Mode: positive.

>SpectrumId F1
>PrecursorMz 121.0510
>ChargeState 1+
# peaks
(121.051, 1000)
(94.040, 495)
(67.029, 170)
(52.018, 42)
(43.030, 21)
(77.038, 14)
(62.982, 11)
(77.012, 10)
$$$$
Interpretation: [M+H]+, C5H4N4, c1ncc2nc[nH]c2n1, Purine [level 2]. Belongs to Organoheterocyclic compounds / Imidazopyrimidines. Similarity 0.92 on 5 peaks.
Assigned peaks: 121.051 precursor; 94.040 C4H4N3+ (HCN lost); 77.012 C4HN2+ (CH4N2 lost); 67.029 C3H3N2+ (C2H2N2 lost); 52.018 C3H2N+ (C2H3N3 lost)

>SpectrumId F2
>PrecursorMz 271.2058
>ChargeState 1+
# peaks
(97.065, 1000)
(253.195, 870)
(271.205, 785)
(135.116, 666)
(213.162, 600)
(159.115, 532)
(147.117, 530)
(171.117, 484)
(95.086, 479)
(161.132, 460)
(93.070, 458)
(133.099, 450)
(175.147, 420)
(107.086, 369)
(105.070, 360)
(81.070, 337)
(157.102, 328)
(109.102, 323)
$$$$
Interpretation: Ion formula C19H27O+; adduct and structure open. Class: Steroids and steroid derivatives.
Chance of each structure: Dehydroepiandrosterone, CC12CCC3C(CC=C4CC(O)CCC43C)C1CCC2=O as [M+H-H2O]+ (0.30); CC12CCCC=C1CCC1C2=CCC2(C)C(=O)CCC12 as [M+H]+ (0.07); CC12CCC3C(C(O)C=C4CCCCC43C)C1CCC2=O as [M+H-H2O]+ (0.05); CC12CCC3C(CC=C4CCCC(O)C43C)C1CCC2=O as [M+H-H2O]+ (0.04); CC12CCC3C(CC=C4CCC(O)CC43C)C1CCC2=O as [M+H-H2O]+ (0.03); not listed (0.51)
Assigned peaks: 271.205 precursor; 253.195 C19H25+ (H2O lost); 175.147 C13H19+ (C6H8O lost); 171.117 C13H15+; 161.132 C12H17+; 157.102 C12H13+; 147.117 C11H15+; 135.116 C10H15+; 105.070 C8H9+; 97.065 C6H9O+; 95.086 C7H11+; 93.070 C7H9+; 81.070 C6H9+

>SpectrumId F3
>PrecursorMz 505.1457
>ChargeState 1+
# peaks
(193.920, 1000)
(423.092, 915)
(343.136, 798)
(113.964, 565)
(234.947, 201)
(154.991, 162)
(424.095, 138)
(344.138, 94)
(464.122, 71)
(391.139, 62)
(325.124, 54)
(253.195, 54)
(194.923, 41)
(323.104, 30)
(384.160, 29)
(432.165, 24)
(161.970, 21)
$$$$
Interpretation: Unassigned.

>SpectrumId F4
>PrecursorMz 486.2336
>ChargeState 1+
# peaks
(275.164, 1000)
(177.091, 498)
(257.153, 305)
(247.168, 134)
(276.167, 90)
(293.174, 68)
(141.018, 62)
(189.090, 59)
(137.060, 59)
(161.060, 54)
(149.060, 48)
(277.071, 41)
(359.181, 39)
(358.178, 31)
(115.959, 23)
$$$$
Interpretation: C23H36NO10+; most likely C23H32O10 as [M+NH4]+. No structure assigned.
Assigned peaks: 293.174 C17H25O4+; 275.164 C17H23O3+; 257.153 C17H21O2+; 247.168 C16H23O2+; 189.090 C12H13O2+; 177.091 C11H13O2+; 161.060 C10H9O2+; 149.060 C9H9O2+; 141.018 C6H5O4+; 137.060 C8H9O2+

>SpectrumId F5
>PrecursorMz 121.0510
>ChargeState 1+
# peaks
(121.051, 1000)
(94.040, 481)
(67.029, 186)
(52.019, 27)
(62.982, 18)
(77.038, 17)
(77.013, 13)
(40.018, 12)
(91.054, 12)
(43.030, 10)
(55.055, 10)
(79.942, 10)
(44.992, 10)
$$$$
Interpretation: Putatively Purine (C5H4N4, [M+H]+): c1ncc2nc[nH]c2n1. (Organoheterocyclic compounds / Imidazopyrimidines). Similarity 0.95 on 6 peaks.
Assigned peaks: 121.051 precursor; 94.040 C4H4N3+ (HCN lost); 77.013 C4HN2+ (CH4N2 lost); 67.029 C3H3N2+ (C2H2N2 lost); 52.019 C3H2N+ (C2H3N3 lost); 40.018 C2H2N+ (C3H3N3 lost)

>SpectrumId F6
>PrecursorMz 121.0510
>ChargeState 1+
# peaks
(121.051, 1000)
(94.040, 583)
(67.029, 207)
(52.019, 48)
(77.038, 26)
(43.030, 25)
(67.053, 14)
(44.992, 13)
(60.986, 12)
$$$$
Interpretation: C5H4N4, seen as [M+H]+. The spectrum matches Purine, c1ncc2nc[nH]c2n1 (MSI level 2). Class: Organoheterocyclic compounds > Imidazopyrimidines. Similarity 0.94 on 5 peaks.
Assigned peaks: 121.051 precursor; 94.040 C4H4N3+ (HCN lost); 67.029 C3H3N2+ (C2H2N2 lost); 52.019 C3H2N+ (C2H3N3 lost)

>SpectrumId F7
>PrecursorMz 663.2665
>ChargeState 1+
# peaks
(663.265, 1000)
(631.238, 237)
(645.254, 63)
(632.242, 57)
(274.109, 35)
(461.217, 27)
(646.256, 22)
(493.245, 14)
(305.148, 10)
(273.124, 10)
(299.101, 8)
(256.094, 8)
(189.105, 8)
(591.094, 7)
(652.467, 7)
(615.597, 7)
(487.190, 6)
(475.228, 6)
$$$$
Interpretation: Ion C32H38F3N4O8+; neutral C32H37F3N4O8, RDBE 15; structure open.
Assigned peaks: 663.265 precursor; 645.254 C32H36F3N4O7+ (H2O lost); 631.238 C31H34F3N4O7+ (CH4O lost)

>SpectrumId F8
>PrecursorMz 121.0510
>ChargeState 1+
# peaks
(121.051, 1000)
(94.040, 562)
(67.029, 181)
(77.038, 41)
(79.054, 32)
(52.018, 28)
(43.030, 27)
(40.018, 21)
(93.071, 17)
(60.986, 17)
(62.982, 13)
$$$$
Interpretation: Purine, C5H4N4, [M+H]+, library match (level 2). SMILES [nH]1cnc2cncnc12. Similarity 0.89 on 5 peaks.
Assigned peaks: 121.051 precursor; 94.040 C4H4N3+ (HCN lost); 67.029 C3H3N2+ (C2H2N2 lost); 52.018 C3H2N+ (C2H3N3 lost); 40.018 C2H2N+ (C3H3N3 lost)

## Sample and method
Source: Homo sapiens
Instrument: 6545 Q-TOF LC/MS
Dose: 15 uL injection
Study: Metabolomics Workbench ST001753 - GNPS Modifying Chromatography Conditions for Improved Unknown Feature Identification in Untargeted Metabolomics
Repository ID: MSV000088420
